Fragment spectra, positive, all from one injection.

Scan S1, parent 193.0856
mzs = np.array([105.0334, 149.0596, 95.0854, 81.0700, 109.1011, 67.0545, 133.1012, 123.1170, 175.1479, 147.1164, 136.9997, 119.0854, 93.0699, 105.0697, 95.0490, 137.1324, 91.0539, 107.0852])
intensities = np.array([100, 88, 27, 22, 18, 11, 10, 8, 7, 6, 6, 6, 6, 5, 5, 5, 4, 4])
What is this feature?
Ion formula C11H13O3+; adduct and structure open. Estimated probability 0.99. RT = 6.2 min.
Peaks: 67.0545 C5H7+ | 81.0700 C6H9+ | 93.0699 C7H9+ | 95.0490 C6H7O+ | 95.0854 C7H11+ | 105.0334 C7H5O+ | 105.0697 C8H9+ | 109.1011 C8H13+ | 119.0854 C9H11+ | 149.0596 C9H9O2+

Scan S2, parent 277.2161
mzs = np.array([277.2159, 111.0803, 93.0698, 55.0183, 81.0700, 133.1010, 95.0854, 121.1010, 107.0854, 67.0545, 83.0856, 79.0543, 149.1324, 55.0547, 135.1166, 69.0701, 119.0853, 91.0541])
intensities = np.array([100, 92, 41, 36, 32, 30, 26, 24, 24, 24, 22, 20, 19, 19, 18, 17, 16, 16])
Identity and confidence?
Ion formula C18H29O2+; adduct and structure open. Estimated probability 1.00. RT = 6.4 min.
Peaks: 55.0183 C3H3O+ | 55.0547 C4H7+ | 67.0545 C5H7+ | 69.0701 C5H9+ | 79.0543 C6H7+ | 81.0700 C6H9+ | 83.0856 C6H11+ | 91.0541 C7H7+ | 93.0698 C7H9+ | 95.0854 C7H11+ | 107.0854 C8H11+ | 111.0803 C7H11O+ | 119.0853 C9H11+ | 121.1010 C9H13+ | 133.1010 C10H13+ | 135.1166 C10H15+ | 149.1324 C11H17+ | 277.2159 C18H29O2+ (precursor)

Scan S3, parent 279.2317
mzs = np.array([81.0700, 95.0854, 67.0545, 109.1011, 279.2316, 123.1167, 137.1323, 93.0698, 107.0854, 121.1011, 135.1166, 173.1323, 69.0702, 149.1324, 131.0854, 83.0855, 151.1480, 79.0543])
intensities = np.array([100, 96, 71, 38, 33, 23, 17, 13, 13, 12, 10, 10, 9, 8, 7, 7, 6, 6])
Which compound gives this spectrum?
Ion formula C18H31O2+; adduct and structure open. Class: Fatty Acyls. Estimated probability 1.00. RT = 6.5 min.
Peaks: 67.0545 C5H7+ | 69.0702 C5H9+ | 79.0543 C6H7+ | 81.0700 C6H9+ | 83.0855 C6H11+ | 93.0698 C7H9+ | 95.0854 C7H11+ | 107.0854 C8H11+ | 109.1011 C8H13+ | 121.1011 C9H13+ | 123.1167 C9H15+ | 131.0854 C10H11+ | 135.1166 C10H15+ | 137.1323 C10H17+ | 149.1324 C11H17+ | 151.1480 C11H19+ | 279.2316 C18H31O2+ (precursor)

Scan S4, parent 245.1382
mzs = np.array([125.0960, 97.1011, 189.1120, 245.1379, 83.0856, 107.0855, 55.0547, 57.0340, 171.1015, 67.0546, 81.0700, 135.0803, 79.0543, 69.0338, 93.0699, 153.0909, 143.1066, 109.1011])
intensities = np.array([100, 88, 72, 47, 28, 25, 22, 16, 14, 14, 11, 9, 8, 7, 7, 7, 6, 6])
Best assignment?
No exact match. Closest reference: Diethyl 2-methyl-3-oxosuccinate, CCOC(=O)C(=O)C(C)C(=O)OCC ([M+H]+ 203.0914), shifted by +42.0470 (+C3H6). That gives C12H20O5 ([M+H]+). The scaffold is a hypothesis. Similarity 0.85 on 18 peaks. RT = 6.8 min.
Peaks: 55.0547 C4H7+ | 57.0340 C3H5O+ | 67.0546 C5H7+ | 69.0338 C4H5O+ | 79.0543 C6H7+ | 81.0700 C6H9+ | 83.0856 C6H11+ | 93.0699 C7H9+ | 97.1011 C7H13+ | 107.0855 C8H11+ | 109.1011 C8H13+ | 125.0960 C8H13O+ | 135.0803 C9H11O+ | 153.0909 C9H13O2+ | 171.1015 C9H15O3+ | 189.1120 C9H17O4+ | 245.1379 C12H21O5+ (precursor)

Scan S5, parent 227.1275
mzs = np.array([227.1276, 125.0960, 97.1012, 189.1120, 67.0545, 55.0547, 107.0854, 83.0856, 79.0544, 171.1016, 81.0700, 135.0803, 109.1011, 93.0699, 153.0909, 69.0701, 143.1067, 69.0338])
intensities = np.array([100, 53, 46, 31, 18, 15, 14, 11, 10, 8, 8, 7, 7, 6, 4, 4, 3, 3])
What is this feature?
Ion formula C12H19O4+; adduct and structure open. May be an in-source fragment. Estimated probability 1.00. RT = 6.8 min.
Peaks: 55.0547 C4H7+ | 67.0545 C5H7+ | 69.0338 C4H5O+ | 69.0701 C5H9+ | 79.0544 C6H7+ | 81.0700 C6H9+ | 83.0856 C6H11+ | 93.0699 C7H9+ | 97.1012 C7H13+ | 107.0854 C8H11+ | 109.1011 C8H13+ | 125.0960 C8H13O+ | 135.0803 C9H11O+ | 143.1067 C8H15O2+ | 153.0909 C9H13O2+ | 171.1016 C9H15O3+ | 189.1120 C9H17O4+ | 227.1276 C12H19O4+ (precursor)

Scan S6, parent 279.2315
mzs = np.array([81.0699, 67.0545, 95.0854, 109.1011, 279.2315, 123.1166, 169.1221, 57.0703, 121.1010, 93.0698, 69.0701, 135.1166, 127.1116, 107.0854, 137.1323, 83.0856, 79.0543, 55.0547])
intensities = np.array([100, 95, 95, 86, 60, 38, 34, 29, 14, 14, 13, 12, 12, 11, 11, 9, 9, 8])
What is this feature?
Ion formula C18H31O2+; adduct and structure open. Class: Fatty Acyls. Estimated probability 1.00. RT = 6.8 min.
Peaks: 55.0547 C4H7+ | 57.0703 C4H9+ | 67.0545 C5H7+ | 69.0701 C5H9+ | 79.0543 C6H7+ | 81.0699 C6H9+ | 83.0856 C6H11+ | 93.0698 C7H9+ | 95.0854 C7H11+ | 107.0854 C8H11+ | 109.1011 C8H13+ | 121.1010 C9H13+ | 123.1166 C9H15+ | 127.1116 C8H15O+ | 135.1166 C10H15+ | 137.1323 C10H17+ | 169.1221 C10H17O2+ | 279.2315 C18H31O2+ (precursor)

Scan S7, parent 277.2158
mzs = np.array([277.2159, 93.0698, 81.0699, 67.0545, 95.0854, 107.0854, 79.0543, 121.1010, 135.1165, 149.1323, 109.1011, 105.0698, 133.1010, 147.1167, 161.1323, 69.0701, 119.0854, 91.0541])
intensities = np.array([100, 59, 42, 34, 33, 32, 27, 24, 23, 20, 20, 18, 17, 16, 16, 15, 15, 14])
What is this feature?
Ion formula C18H29O2+; adduct and structure open. Estimated probability 1.00. RT = 6.9 min.
Peaks: 67.0545 C5H7+ | 69.0701 C5H9+ | 79.0543 C6H7+ | 81.0699 C6H9+ | 91.0541 C7H7+ | 93.0698 C7H9+ | 95.0854 C7H11+ | 105.0698 C8H9+ | 107.0854 C8H11+ | 109.1011 C8H13+ | 119.0854 C9H11+ | 121.1010 C9H13+ | 133.1010 C10H13+ | 135.1165 C10H15+ | 147.1167 C11H15+ | 149.1323 C11H17+ | 161.1323 C12H17+ | 277.2159 C18H29O2+ (precursor)

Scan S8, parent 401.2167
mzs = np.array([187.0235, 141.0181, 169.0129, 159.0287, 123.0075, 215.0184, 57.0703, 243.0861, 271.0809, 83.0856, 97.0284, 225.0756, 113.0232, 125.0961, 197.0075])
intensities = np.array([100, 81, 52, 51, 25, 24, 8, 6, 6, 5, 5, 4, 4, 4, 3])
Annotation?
Likely formula C20H32O8 ([M+H]+, ion C20H33O8+). Class: Carboxylic acids and derivatives. Estimated probability 0.98. RT = 7.5 min.
Peaks: 57.0703 C4H9+ | 83.0856 C6H11+ | 97.0284 C5H5O2+ | 113.0232 C5H5O3+ | 141.0181 C6H5O4+ | 159.0287 C6H7O5+ | 169.0129 C7H5O5+ | 187.0235 C7H7O6+ | 215.0184 C8H7O7+ | 225.0756 C11H13O5+ | 243.0861 C11H15O6+ | 271.0809 C12H15O7+

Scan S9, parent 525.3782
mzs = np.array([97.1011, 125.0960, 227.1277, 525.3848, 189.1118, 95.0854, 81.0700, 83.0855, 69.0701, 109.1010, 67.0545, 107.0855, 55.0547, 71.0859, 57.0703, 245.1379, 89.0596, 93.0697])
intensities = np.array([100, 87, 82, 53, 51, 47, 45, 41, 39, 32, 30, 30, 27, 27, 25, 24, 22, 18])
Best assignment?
No confident match or formula. RT = 7.6 min

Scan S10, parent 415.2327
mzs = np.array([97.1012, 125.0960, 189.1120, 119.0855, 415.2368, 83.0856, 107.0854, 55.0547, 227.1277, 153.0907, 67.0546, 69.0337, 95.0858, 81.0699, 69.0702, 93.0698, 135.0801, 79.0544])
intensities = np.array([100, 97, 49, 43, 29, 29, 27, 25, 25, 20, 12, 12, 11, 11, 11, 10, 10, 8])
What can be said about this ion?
Ion formula C21H35O8+; adduct and structure open. Estimated probability 0.94. RT = 7.7 min.
Peaks: 55.0547 C4H7+ | 67.0546 C5H7+ | 69.0337 C4H5O+ | 69.0702 C5H9+ | 79.0544 C6H7+ | 81.0699 C6H9+ | 83.0856 C6H11+ | 93.0698 C7H9+ | 95.0858 C7H11+ | 97.1012 C7H13+ | 107.0854 C8H11+ | 119.0855 C9H11+ | 125.0960 C8H13O+ | 135.0801 C9H11O+ | 153.0907 C9H13O2+ | 189.1120 C9H17O4+ | 227.1277 C12H19O4+ | 415.2368 C21H35O8+ (precursor)

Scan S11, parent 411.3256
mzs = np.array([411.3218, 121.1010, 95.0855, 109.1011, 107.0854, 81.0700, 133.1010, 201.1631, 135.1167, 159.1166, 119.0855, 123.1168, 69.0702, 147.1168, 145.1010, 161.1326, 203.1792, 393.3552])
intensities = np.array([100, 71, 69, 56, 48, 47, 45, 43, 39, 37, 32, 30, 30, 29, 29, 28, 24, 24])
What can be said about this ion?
No annotation. RT = 8.3 min

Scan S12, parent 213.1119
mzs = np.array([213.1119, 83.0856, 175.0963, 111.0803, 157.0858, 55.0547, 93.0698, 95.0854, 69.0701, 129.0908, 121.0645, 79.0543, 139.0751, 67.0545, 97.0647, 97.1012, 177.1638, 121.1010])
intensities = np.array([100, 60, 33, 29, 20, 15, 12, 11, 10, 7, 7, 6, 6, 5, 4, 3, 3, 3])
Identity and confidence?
Ion formula C11H17O4+; adduct and structure open. Estimated probability 0.99. RT = 8.3 min.
Structure candidates, most likely first: 8-oxo-8-prop-2-ynoxyoctanoic acid, C#CCOC(=O)CCCCCCC(=O)O as [M+H]+: 26% | 8-(oxiran-2-ylmethoxy)-8-oxooctanoic acid, O=C(O)CCCCCCC(=O)OCC1CO1 as [M+H-H2O]+: 12% | not listed: 62%
Peaks: 55.0547 C4H7+ | 67.0545 C5H7+ | 69.0701 C5H9+ | 79.0543 C6H7+ | 83.0856 C6H11+ | 93.0698 C7H9+ | 95.0854 C7H11+ | 97.0647 C6H9O+ | 97.1012 C7H13+ | 111.0803 C7H11O+ | 121.0645 C8H9O+ | 121.1010 C9H13+ | 129.0908 C7H13O2+ | 139.0751 C8H11O2+ | 157.0858 C8H13O3+ | 175.0963 C8H15O4+ | 213.1119 C11H17O4+ (precursor)

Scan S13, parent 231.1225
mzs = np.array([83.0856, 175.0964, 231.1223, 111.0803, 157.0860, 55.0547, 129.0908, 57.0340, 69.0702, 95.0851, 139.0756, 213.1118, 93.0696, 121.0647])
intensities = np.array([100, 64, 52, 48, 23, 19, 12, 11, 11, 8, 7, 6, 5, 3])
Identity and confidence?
Ion formula C11H19O5+; adduct and structure open. Estimated probability 0.99. RT = 8.3 min.
Structure candidates for C11H18O5 [M+H]+, most likely first: 8-(oxiran-2-ylmethoxy)-8-oxooctanoic acid, O=C(O)CCCCCCC(=O)OCC1CO1: 24% | O=C1CCCCCCC(=O)OC(CO)CO1 (in silico): 3% | not listed: 73%
Peaks: 55.0547 C4H7+ | 57.0340 C3H5O+ | 69.0702 C5H9+ | 83.0856 C6H11+ | 93.0696 C7H9+ | 95.0851 C7H11+ | 111.0803 C7H11O+ | 129.0908 C7H13O2+ | 139.0756 C8H11O2+ | 157.0860 C8H13O3+ | 175.0964 C8H15O4+ | 213.1118 C11H17O4+ | 231.1223 C11H19O5+ (precursor)

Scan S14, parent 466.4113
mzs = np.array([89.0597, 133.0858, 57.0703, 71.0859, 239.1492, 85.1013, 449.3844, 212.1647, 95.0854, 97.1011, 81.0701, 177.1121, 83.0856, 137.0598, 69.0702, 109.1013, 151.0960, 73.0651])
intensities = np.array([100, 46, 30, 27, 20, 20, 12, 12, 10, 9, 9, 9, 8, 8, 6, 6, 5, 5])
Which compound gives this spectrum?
Likely formula C25H52O6 ([M+NH4]+, ion C25H56NO6+). Class: Organooxygen compounds. Estimated probability 0.92. RT = 8.3 min.
Structure candidates for C25H52O6 [M+NH4]+, most likely first: CCCCCCCCCCCCCCCOCCOCCOCCOCCOCCO: 30% | not listed: 70%
Peaks: 57.0703 C4H9+ | 69.0702 C5H9+ | 71.0859 C5H11+ | 73.0651 C4H9O+ | 81.0701 C6H9+ | 83.0856 C6H11+ | 85.1013 C6H13+ | 95.0854 C7H11+ | 97.1011 C7H13+ | 109.1013 C8H13+ | 137.0598 C8H9O2+ | 151.0960 C6H15O4+ | 212.1647 C12H22NO2+ | 239.1492 C10H23O6+ | 449.3844 C25H53O6+

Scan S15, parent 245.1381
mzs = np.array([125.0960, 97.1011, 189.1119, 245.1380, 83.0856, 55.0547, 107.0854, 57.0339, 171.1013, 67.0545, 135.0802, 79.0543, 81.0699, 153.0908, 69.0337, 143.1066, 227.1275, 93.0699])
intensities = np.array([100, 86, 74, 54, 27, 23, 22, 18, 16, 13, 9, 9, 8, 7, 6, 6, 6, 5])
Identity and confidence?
Level 3: related to the [M+H]+ ion of Diethyl 2-methyl-3-oxosuccinate, CCOC(=O)C(=O)C(C)C(=O)OCC, with +C3H6 (+42.0470 Da). That gives C12H20O5 ([M+H]+). The formula is firmer than the structure. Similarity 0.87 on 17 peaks. RT = 8.4 min.
Peaks: 55.0547 C4H7+ | 57.0339 C3H5O+ | 67.0545 C5H7+ | 69.0337 C4H5O+ | 79.0543 C6H7+ | 81.0699 C6H9+ | 83.0856 C6H11+ | 93.0699 C7H9+ | 97.1011 C7H13+ | 107.0854 C8H11+ | 125.0960 C8H13O+ | 135.0802 C9H11O+ | 153.0908 C9H13O2+ | 171.1013 C9H15O3+ | 189.1119 C9H17O4+ | 245.1380 C12H21O5+ (precursor)

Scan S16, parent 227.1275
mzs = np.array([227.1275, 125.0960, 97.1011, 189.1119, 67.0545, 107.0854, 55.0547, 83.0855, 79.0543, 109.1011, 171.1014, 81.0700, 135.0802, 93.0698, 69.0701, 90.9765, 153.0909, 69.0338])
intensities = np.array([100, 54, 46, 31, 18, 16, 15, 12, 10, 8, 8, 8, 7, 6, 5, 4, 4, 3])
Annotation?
Ion formula C12H19O4+; adduct and structure open. May be an in-source fragment. Estimated probability 0.99. RT = 8.4 min.
Peaks: 55.0547 C4H7+ | 67.0545 C5H7+ | 69.0338 C4H5O+ | 69.0701 C5H9+ | 79.0543 C6H7+ | 81.0700 C6H9+ | 83.0855 C6H11+ | 93.0698 C7H9+ | 97.1011 C7H13+ | 107.0854 C8H11+ | 109.1011 C8H13+ | 125.0960 C8H13O+ | 135.0802 C9H11O+ | 153.0909 C9H13O2+ | 171.1014 C9H15O3+ | 189.1119 C9H17O4+ | 227.1275 C12H19O4+ (precursor)

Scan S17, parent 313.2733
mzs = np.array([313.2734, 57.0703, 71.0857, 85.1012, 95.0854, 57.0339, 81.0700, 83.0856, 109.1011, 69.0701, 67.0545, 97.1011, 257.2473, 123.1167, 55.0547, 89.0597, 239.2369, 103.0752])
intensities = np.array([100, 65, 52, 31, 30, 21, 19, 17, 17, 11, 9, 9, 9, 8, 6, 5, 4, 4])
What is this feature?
Ion formula C19H37O3+; adduct and structure open. Class: Glycerolipids. Estimated probability 1.00. RT = 8.4 min.
Peaks: 55.0547 C4H7+ | 57.0339 C3H5O+ | 57.0703 C4H9+ | 67.0545 C5H7+ | 69.0701 C5H9+ | 71.0857 C5H11+ | 81.0700 C6H9+ | 83.0856 C6H11+ | 85.1012 C6H13+ | 95.0854 C7H11+ | 97.1011 C7H13+ | 103.0752 C5H11O2+ | 109.1011 C8H13+ | 123.1167 C9H15+ | 239.2369 C16H31O+ | 257.2473 C16H33O2+ | 313.2734 C19H37O3+ (precursor)

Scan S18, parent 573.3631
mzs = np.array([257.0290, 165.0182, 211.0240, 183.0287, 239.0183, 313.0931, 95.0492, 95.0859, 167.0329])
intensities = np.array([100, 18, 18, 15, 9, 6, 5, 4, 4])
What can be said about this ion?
No annotation. RT = 8.6 min

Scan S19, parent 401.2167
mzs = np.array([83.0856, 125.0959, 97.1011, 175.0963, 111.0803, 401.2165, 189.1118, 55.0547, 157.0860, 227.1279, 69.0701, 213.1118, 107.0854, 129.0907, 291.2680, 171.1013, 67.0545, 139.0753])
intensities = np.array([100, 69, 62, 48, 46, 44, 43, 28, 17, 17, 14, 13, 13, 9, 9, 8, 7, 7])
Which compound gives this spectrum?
Best ion formula, uncertain: C20H33O8+. Estimated probability 0.70. RT = 8.8 min.
Peaks: 55.0547 C4H7+ | 67.0545 C5H7+ | 69.0701 C5H9+ | 83.0856 C6H11+ | 97.1011 C7H13+ | 107.0854 C8H11+ | 111.0803 C7H11O+ | 125.0959 C8H13O+ | 129.0907 C7H13O2+ | 139.0753 C8H11O2+ | 157.0860 C8H13O3+ | 171.1013 C9H15O3+ | 175.0963 C8H15O4+ | 189.1118 C9H17O4+ | 213.1118 C11H17O4+ | 227.1279 C12H19O4+ | 401.2165 C20H33O8+ (precursor)

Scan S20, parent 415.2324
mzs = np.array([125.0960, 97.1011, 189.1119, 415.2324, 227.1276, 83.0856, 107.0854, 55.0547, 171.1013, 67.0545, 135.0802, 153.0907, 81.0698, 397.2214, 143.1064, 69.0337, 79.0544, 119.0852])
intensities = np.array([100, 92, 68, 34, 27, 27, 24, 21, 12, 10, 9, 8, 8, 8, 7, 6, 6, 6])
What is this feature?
Ion formula C21H35O8+; adduct and structure open. Estimated probability 0.94. RT = 8.9 min.
Peaks: 55.0547 C4H7+ | 67.0545 C5H7+ | 69.0337 C4H5O+ | 79.0544 C6H7+ | 81.0698 C6H9+ | 83.0856 C6H11+ | 97.1011 C7H13+ | 107.0854 C8H11+ | 119.0852 C9H11+ | 125.0960 C8H13O+ | 135.0802 C9H11O+ | 143.1064 C8H15O2+ | 153.0907 C9H13O2+ | 171.1013 C9H15O3+ | 189.1119 C9H17O4+ | 227.1276 C12H19O4+ | 397.2214 C21H33O7+ | 415.2324 C21H35O8+ (precursor)

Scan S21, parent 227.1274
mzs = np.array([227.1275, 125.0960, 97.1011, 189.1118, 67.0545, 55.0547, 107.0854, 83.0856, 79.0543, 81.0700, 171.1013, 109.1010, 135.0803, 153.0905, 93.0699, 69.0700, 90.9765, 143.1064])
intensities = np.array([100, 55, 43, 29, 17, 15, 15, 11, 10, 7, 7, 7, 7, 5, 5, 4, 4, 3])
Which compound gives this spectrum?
Ion formula C12H19O4+; adduct and structure open. May be an in-source fragment. Estimated probability 1.00. RT = 8.9 min.
Peaks: 55.0547 C4H7+ | 67.0545 C5H7+ | 69.0700 C5H9+ | 79.0543 C6H7+ | 81.0700 C6H9+ | 83.0856 C6H11+ | 93.0699 C7H9+ | 97.1011 C7H13+ | 107.0854 C8H11+ | 109.1010 C8H13+ | 125.0960 C8H13O+ | 135.0803 C9H11O+ | 143.1064 C8H15O2+ | 153.0905 C9H13O2+ | 171.1013 C9H15O3+ | 189.1118 C9H17O4+ | 227.1275 C12H19O4+ (precursor)

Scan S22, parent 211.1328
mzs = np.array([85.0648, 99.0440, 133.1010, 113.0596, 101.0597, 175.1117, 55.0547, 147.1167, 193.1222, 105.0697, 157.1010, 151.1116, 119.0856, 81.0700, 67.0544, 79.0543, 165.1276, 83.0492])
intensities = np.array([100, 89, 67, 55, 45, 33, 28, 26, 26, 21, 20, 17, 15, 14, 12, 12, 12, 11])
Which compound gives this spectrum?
Ion formula C12H19O3+; adduct and structure open. Estimated probability 1.00. RT = 9.1 min.
Peaks: 55.0547 C4H7+ | 67.0544 C5H7+ | 79.0543 C6H7+ | 81.0700 C6H9+ | 83.0492 C5H7O+ | 85.0648 C5H9O+ | 99.0440 C5H7O2+ | 101.0597 C5H9O2+ | 105.0697 C8H9+ | 113.0596 C6H9O2+ | 119.0856 C9H11+ | 133.1010 C10H13+ | 147.1167 C11H15+ | 151.1116 C10H15O+ | 157.1010 C12H13+ | 165.1276 C11H17O+ | 175.1117 C12H15O+ | 193.1222 C12H17O2+

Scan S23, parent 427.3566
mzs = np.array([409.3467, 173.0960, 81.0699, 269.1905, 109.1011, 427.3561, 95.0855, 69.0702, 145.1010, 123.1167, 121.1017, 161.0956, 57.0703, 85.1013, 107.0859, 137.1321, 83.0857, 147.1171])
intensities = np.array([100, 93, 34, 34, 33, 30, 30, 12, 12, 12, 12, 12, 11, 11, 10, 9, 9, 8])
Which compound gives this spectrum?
Likely formula C29H46O2 ([M+H]+, ion C29H47O2+). Class: Steroids and steroid derivatives. Estimated probability 0.84. RT = 9.4 min.
Peaks: 57.0703 C4H9+ | 69.0702 C5H9+ | 81.0699 C6H9+ | 83.0857 C6H11+ | 85.1013 C6H13+ | 95.0855 C7H11+ | 107.0859 C8H11+ | 109.1011 C8H13+ | 121.1017 C9H13+ | 123.1167 C9H15+ | 137.1321 C10H17+ | 145.1010 C11H13+ | 147.1171 C11H15+ | 161.0956 C11H13O+ | 173.0960 C12H13O+ | 269.1905 C19H25O+ | 409.3467 C29H45O+ | 427.3561 C29H47O2+ (precursor)

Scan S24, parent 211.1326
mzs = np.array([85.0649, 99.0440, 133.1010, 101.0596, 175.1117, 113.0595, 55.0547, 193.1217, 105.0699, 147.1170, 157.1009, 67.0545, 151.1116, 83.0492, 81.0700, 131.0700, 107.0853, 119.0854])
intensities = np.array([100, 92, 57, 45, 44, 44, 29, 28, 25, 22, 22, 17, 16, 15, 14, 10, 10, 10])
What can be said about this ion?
Ion formula C12H19O3+; adduct and structure open. Estimated probability 1.00. RT = 9.5 min.
Peaks: 55.0547 C4H7+ | 67.0545 C5H7+ | 81.0700 C6H9+ | 83.0492 C5H7O+ | 85.0649 C5H9O+ | 99.0440 C5H7O2+ | 101.0596 C5H9O2+ | 105.0699 C8H9+ | 107.0853 C8H11+ | 113.0595 C6H9O2+ | 119.0854 C9H11+ | 131.0700 C6H11O3+ | 133.1010 C10H13+ | 147.1170 C11H15+ | 151.1116 C10H15O+ | 157.1009 C12H13+ | 175.1117 C12H15O+ | 193.1217 C12H17O2+

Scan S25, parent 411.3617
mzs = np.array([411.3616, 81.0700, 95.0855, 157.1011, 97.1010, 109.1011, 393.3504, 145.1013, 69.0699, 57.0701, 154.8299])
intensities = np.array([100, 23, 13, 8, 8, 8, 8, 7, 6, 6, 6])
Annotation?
Ion formula C29H47O+; adduct and structure open. Class: Steroids and steroid derivatives. Estimated probability 1.00. RT = 9.6 min.
Peaks: 57.0701 C4H9+ | 69.0699 C5H9+ | 81.0700 C6H9+ | 95.0855 C7H11+ | 97.1010 C7H13+ | 109.1011 C8H13+ | 145.1013 C11H13+ | 157.1011 C12H13+ | 393.3504 C29H45+ | 411.3616 C29H47O+ (precursor)

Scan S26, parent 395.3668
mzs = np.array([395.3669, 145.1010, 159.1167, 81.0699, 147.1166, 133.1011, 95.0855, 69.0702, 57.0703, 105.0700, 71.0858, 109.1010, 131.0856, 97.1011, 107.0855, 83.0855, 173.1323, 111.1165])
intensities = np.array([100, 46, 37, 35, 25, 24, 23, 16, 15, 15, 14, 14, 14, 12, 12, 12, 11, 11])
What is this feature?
Ion formula C29H47+; adduct and structure open. Class: Steroids and steroid derivatives. Estimated probability 0.99. RT = 9.9 min.
Peaks: 57.0703 C4H9+ | 69.0702 C5H9+ | 71.0858 C5H11+ | 81.0699 C6H9+ | 83.0855 C6H11+ | 95.0855 C7H11+ | 97.1011 C7H13+ | 105.0700 C8H9+ | 107.0855 C8H11+ | 109.1010 C8H13+ | 111.1165 C8H15+ | 131.0856 C10H11+ | 133.1011 C10H13+ | 145.1010 C11H13+ | 147.1166 C11H15+ | 159.1167 C12H15+ | 173.1323 C13H17+ | 395.3669 C29H47+ (precursor)

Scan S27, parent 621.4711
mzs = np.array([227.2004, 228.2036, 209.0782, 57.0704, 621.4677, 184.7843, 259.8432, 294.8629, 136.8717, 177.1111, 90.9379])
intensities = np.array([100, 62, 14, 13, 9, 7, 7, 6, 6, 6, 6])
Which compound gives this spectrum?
Unassigned. RT = 10.0 min

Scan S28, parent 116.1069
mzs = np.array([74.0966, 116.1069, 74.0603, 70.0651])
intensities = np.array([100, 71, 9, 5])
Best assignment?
Ion formula C6H14NO+; adduct and structure open. Estimated probability 1.00. RT = 11.6 min.
Peaks: 70.0651 C4H8N+ | 74.0603 C3H8NO+ | 74.0966 C4H12N+ | 116.1069 C6H14NO+ (precursor)

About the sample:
Source given for the study: environmental samples
Mass spectrometer: Q Exactive
Sample: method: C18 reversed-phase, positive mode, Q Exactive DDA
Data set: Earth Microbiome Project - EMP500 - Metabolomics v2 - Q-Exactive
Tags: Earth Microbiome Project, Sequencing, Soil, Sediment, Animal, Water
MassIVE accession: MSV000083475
